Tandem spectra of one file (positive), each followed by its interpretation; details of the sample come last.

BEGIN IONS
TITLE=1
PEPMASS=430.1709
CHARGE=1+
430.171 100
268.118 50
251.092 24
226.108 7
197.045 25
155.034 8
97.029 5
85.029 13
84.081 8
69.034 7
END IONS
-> Ion formula probably C19H28NO10+. Estimated probability 0.82. CE 27.5.
Assigned peaks: 430.171 C19H28NO10+ precursor; 268.118 C13H18NO5+; 251.092 C13H15O5+; 226.108 C11H16NO4+; 197.045 C9H9O5+; 155.034 C7H7O4+; 97.029 C5H5O2+; 85.029 C4H5O2+; 84.081 C5H10N+; 69.034 C4H5O+

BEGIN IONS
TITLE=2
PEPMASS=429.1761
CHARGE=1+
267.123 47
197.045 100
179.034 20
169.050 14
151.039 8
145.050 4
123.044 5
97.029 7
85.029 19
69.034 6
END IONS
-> Ion C20H29O10+, likely [M+H]+ of C20H28O10; structure open. Class: Organooxygen compounds. Estimated probability 0.92. CE 27.5.
Assigned peaks: 267.123 C14H19O5+; 197.045 C9H9O5+; 179.034 C9H7O4+; 169.050 C8H9O4+; 151.039 C8H7O3+; 123.044 C7H7O2+; 97.029 C5H5O2+; 85.029 C4H5O2+; 69.034 C4H5O+

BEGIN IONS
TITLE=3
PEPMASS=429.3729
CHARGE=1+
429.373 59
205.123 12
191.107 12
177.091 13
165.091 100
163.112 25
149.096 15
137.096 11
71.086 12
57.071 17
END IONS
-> Composition C29H49O2+; not identified further. Class: Prenol lipids. Estimated probability 0.99. CE 27.5.
Structure candidates, most likely first: Cc1c(C)c2c(c(C)c1O)C=CC(C)(CCCC(C)CCCC(C)CCCC(C)C)O2 as [M+H]+ 12%; Tocopherylquinone, CC1=C(C)C(=O)C(CCC(C)(O)CCCC(C)CCCC(C)CCCC(C)C)=C(C)C1=O as [M+H-H2O]+ 9%; Cc1c(C)c2c(c(C)c1O)CCC(C)(CCCC(C)CCCC(C)CCCC(C)(C)O)O2 as [M+H-H2O]+ 4%; 13-hydroxy-alpha-tocopherol, Cc1c(C)c2c(c(C)c1O)CCC(C)(CCCC(C)CCCC(C)CCCC(C)CO)O2 as [M+H-H2O]+ 3%; none of these 72%
Assigned peaks: 429.373 C29H49O2+ precursor; 205.123 C13H17O2+; 191.107 C12H15O2+; 177.091 C11H13O2+; 165.091 C10H13O2+; 163.112 C11H15O+; 149.096 C10H13O+; 137.096 C9H13O+; 71.086 C5H11+; 57.071 C4H9+

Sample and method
Study organism: Pleuropterus multiflorus
Instrument: Q Exactive
Dataset: Reference metabolome of Pleuropterus multiflorus, several tissues, redundant spectra removed
